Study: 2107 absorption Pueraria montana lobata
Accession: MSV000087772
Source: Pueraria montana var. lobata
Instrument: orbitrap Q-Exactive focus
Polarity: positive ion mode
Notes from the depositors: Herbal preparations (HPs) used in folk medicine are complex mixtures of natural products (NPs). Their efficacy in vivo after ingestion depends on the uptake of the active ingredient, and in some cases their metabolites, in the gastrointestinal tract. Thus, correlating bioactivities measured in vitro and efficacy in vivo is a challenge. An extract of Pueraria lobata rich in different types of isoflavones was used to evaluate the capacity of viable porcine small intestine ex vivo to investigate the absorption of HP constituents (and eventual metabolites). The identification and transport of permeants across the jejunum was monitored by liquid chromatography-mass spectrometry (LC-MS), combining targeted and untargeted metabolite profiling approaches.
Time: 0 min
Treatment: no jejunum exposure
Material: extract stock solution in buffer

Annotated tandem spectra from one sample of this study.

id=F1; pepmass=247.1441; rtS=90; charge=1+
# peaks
60.0817 : 50 "C3H10N+ protonated trimethylamine"
110.0504 : 3
118.0653 : 6 "C8H8N+ (C6H11NO2 lost)"
144.0809 : 7 "C10H10N+ (C4H9NO2 lost)"
146.0600 : 44 "C9H8NO+ (C5H11NO lost)"
170.0603 : 3 "C11H8NO+ (C3H11NO lost)"
188.0705 : 100 "C11H10NO2+ (C3H9N lost)"
247.1430 : 6 "precursor"
END
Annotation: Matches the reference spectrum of Hypaphorine. Formula C14H18N2O2, ion [M+H]+, structure C[N+](C)(C)C(Cc1c[nH]c2ccccc12)C(=O)[O-]. Compound class: Organic acids and derivatives > Carboxylic acids and derivatives.

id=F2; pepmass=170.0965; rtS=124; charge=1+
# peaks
66.0105 : 4
82.0092 : 4
92.0501 : 14 "C6H6N+ (C6H6 lost)"
93.0576 : 11 "C6H7N+•"
142.0179 : 5
170.0964 : 100 "precursor"
END
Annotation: The ion is C12H12N+. Class: Benzene and substituted derivatives.

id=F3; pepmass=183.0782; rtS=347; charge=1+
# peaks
56.9432 : 7
72.9377 : 12
79.0018 : 5
98.9846 : 100 "H4O4P+ (C6H12 lost)"
113.9641 : 56
127.0154 : 30 "C2H8O4P+ (C4H8 lost)"
131.9741 : 28
141.9588 : 14
155.0468 : 12 "C4H12O4P+ (C2H4 lost)"
159.9690 : 24
175.9654 : 5
END
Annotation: [M+H]+ of C6H15O4P: Triethyl phosphate, CCOP(=O)(OCC)OCC. Class: Organic phosphoric acids and derivatives.
Structure candidates for C6H15O4P [M+H]+, most likely first: Triethyl phosphate, CCOP(=O)(OCC)OCC, p=95%; something else, p=5%

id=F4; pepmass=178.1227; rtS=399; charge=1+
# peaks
58.0660 : 12 "C3H8N+ (C8H8O lost)"
88.0223 : 10
91.0548 : 13 "C7H7+ (C4H9NO lost)"
119.0494 : 44 "C8H7O+ (C3H9N lost)"
178.1225 : 100 "precursor"
END
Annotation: The ion is C11H16NO+. Class: Benzene and substituted derivatives.
Structure candidates for C11H16NO [M]+, most likely first: (3-formylphenyl)methyl-trimethylazanium, C[N+](C)(C)Cc1cccc(C=O)c1, p=18%; (2-formylphenyl)methyl-trimethylazanium, C[N+](C)(C)Cc1ccccc1C=O, p=18%; trimethyl(phenacyl)azanium, C[N+](C)(C)CC(=O)c1ccccc1, p=16%; (4-formylphenyl)methyl-trimethylazanium, C[N+](C)(C)Cc1ccc(C=O)cc1, p=4%; something else, p=44%

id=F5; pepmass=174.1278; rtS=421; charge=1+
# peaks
57.9764 : 6
109.8797 : 6
118.0659 : 9 "C8H8N+ (C4H8 lost)"
132.0809 : 12 "C9H10N+ (C3H6 lost)"
174.1277 : 100 "precursor"
END
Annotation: C12H16N+; most likely C12H15N as [M+H]+. No structure assigned.
Structure candidates for C12H15N [M+H]+, most likely first: 1-Butyl-1H-indole, CCCCn1ccc2ccccc21, p=14%; something else, p=86%

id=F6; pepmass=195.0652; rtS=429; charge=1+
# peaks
89.0602 : 3
135.0444 : 9 "C8H7O2+ (C2H4O2 lost)"
136.0475 : 13
163.0388 : 100 "C9H7O3+ (CH4O lost)"
191.2209 : 3
END
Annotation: C10H11O4+; most likely C10H10O4 as [M+H]+. No structure assigned.
Structure candidates for C10H10O4 [M+H]+, most likely first: Methyl 2,5-dihydroxycinnamate, COC(=O)C=Cc1cc(O)ccc1O, p=30%; Methyl caffeate, COC(=O)C=Cc1ccc(O)c(O)c1, p=10%; Dimethyl phthalate, COC(=O)c1ccccc1C(=O)OC, p=7%; something else, p=53%

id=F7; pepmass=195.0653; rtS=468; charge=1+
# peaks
81.0132 : 5
89.0601 : 7
125.9705 : 6
135.0447 : 6 "C8H7O2+ (C2H4O2 lost)"
136.0480 : 19
149.1579 : 5
163.0390 : 100 "C9H7O3+ (CH4O lost)"
190.1727 : 5
END
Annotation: C10H11O4+; most likely C10H10O4 as [M+H]+. No structure assigned.
Structure candidates for C10H10O4 [M+H]+, most likely first: Methyl 2,5-dihydroxycinnamate, COC(=O)C=Cc1cc(O)ccc1O, p=30%; Methyl caffeate, COC(=O)C=Cc1ccc(O)c(O)c1, p=10%; Dimethyl phthalate, COC(=O)c1ccccc1C(=O)OC, p=7%; something else, p=53%

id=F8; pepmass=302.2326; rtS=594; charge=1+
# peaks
57.0708 : 7 "C4H9+"
67.0550 : 70 "C5H7+"
81.0709 : 19 "C6H9+"
85.0656 : 29 "C5H9O+"
88.0763 : 6
95.0497 : 14 "C6H7O+"
95.0864 : 25 "C7H11+"
104.9119 : 5
113.0599 : 100 "C6H9O2+ (C10H23NO2 lost)"
131.0703 : 55 "C6H11O3+ (C10H21NO lost)"
137.1336 : 9 "C10H17+ (C6H15NO4 lost)"
155.1440 : 8 "C10H19O+ (C6H13NO3 lost)"
225.9882 : 6
285.2059 : 41 "C16H29O4+ (NH3 lost)"
END
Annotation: C16H32NO4+; most likely C16H28O4 as [M+NH4]+. No structure assigned.

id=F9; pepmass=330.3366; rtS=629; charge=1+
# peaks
50.9352 : 4
70.0659 : 9 "C4H8N+"
88.0763 : 11 "C4H10NO+"
90.9899 : 4
106.0866 : 10 "C4H12NO2+"
270.7541 : 5
330.3361 : 100 "precursor"
END
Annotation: The ion is C20H44NO2+.
Structure candidates, most likely first: 2-[hexadecyl(2-hydroxyethyl)amino]ethanol, CCCCCCCCCCCCCCCCN(CCO)CCO as [M+H]+, p=27%; eicosanoate, CCCCCCCCCCCCCCCCCCCC(=O)O as [M+NH4]+, p=4%; something else, p=69%

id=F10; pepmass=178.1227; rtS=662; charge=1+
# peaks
58.0660 : 17 "C3H8N+ (C8H8O lost)"
88.0221 : 10
91.0547 : 29 "C7H7+ (C4H9NO lost)"
119.0493 : 60 "C8H7O+ (C3H9N lost)"
178.1225 : 100 "precursor"
END
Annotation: The ion is C11H16NO+. Class: Benzene and substituted derivatives.
Structure candidates for C11H16NO [M]+, most likely first: (3-formylphenyl)methyl-trimethylazanium, C[N+](C)(C)Cc1cccc(C=O)c1, p=18%; (2-formylphenyl)methyl-trimethylazanium, C[N+](C)(C)Cc1ccccc1C=O, p=18%; trimethyl(phenacyl)azanium, C[N+](C)(C)CC(=O)c1ccccc1, p=16%; (4-formylphenyl)methyl-trimethylazanium, C[N+](C)(C)Cc1ccc(C=O)cc1, p=4%; something else, p=44%

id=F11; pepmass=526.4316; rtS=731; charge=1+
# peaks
53.9370 : 3
84.9494 : 4
89.0603 : 100
125.9825 : 3
133.0860 : 63
177.1121 : 15
209.9461 : 4
327.2017 : 58 "C14H31O8+ (C13H29N lost)"
509.4050 : 6 "C27H57O8+ (NH3 lost)"
515.0042 : 4
526.4304 : 13 "precursor"
END
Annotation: C27H60NO8+; most likely C27H56O8 as [M+NH4]+. No structure assigned. Class: Organooxygen compounds.
Structure candidates for C27H56O8 [M+NH4]+, most likely first: CCCCCCCCCCCCCOCCOCCOCCOCCOCCOCCOCCO, p=19%; CCCCCCCCCCCC(C)OCCOCCOCCOCCOCCOCCOCCO (in silico), p=10%; something else, p=71%

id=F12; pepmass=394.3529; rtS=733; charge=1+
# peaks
54.0149 : 2
70.0289 : 2
71.0863 : 3
89.0603 : 57
107.0709 : 4
133.0859 : 25
151.0968 : 5 "C6H15O4+"
177.1127 : 4
195.1226 : 100 "C8H19O5+ (C13H29N lost)"
207.0554 : 2
288.8968 : 2
377.3277 : 12 "C21H45O5+ (NH3 lost)"
END
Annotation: C21H48NO5+; most likely C21H44O5 as [M+NH4]+. No structure assigned. Class: Organooxygen compounds.
Structure candidates for C21H44O5 [M+NH4]+, most likely first: 2-[2-[2-(2-tridecoxyethoxy)ethoxy]ethoxy]ethanol, CCCCCCCCCCCCCOCCOCCOCCOCCO, p=13%; 2-[2-[2-(2-tridecan-7-yloxyethoxy)ethoxy]ethoxy]ethanol, CCCCCCC(CCCCCC)OCCOCCOCCOCCO, p=6%; CCCCCCCCCCCC(C)OCCOCCOCCOCCO (in silico), p=4%; something else, p=77%

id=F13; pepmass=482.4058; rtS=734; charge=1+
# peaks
71.0864 : 6 "C5H11+"
89.0604 : 100
89.1143 : 6
91.9700 : 10
100.0140 : 5
133.0859 : 48
177.1130 : 7
239.1493 : 6 "C10H23O6+"
270.0718 : 5
283.1750 : 93 "C12H27O7+ (C13H29N lost)"
353.7037 : 6
376.2386 : 6
386.9674 : 6
465.3755 : 9
482.4048 : 11 "precursor"
END
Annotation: C25H56NO7+; most likely C25H52O7 as [M+NH4]+. No structure assigned. Class: Organooxygen compounds.
Structure candidates for C25H52O7 [M+NH4]+, most likely first: CCCCCCCCCCCCCOCCOCCOCCOCCOCCOCCO, p=28%; CCCCCCCCCCCC(C)OCCOCCOCCOCCOCCOCCO (in silico), p=6%; something else, p=66%

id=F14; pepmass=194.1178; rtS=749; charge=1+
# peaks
58.0660 : 14 "C3H8N+ (C8H8O2 lost)"
135.0440 : 60 "C8H7O2+ (C3H9N lost)"
136.1429 : 6
139.8241 : 6
194.1175 : 100 "precursor"
END
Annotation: C11H16NO2+; most likely C11H15NO2 as [M+H]+. No structure assigned.
Structure candidates for C11H15NO2 [M+H]+, most likely first: 1,3-Benzodioxolylbutanamine, CCC(N)Cc1ccc2c(c1)OCO2, p=14%; something else, p=86%

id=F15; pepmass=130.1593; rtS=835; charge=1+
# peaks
57.0707 : 9 "C4H9+ (C4H11N lost)"
59.0612 : 6
72.0815 : 3 "C4H10N+ (C4H10 lost)"
74.0971 : 20 "C4H12N+ (C4H8 lost)"
88.1125 : 10 "C5H14N+ (C3H6 lost)"
130.1590 : 100 "precursor"
END
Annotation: The ion is C8H20N+. Class: Organonitrogen compounds.

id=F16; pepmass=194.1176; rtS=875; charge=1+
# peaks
58.0662 : 17
67.9675 : 4
89.9826 : 4
135.0440 : 57 "C8H7O2+ (C3H9N lost)"
184.9421 : 5
194.1174 : 100 "precursor"
END
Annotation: The ion is C11H16NO2+.

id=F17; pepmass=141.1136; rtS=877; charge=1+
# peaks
58.0662 : 9 "C3H8N+ (C3H5N3 lost)"
63.9176 : 5
67.9744 : 7
67.9780 : 6
69.0961 : 7
71.0612 : 8 "C3H7N2+ (C3H6N2 lost)"
85.0768 : 34 "C4H9N2+ (C2H4N2 lost)"
95.1080 : 6
98.0719 : 24 "C4H8N3+ (C2H5N lost)"
112.0873 : 100 "C5H10N3+ (CH3N lost)"
117.9902 : 7
141.1136 : 91 "precursor"
END
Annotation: Putatively Methenamine (C6H12N4, [M+H]+): C1N2CN3CN1CN(C2)C3
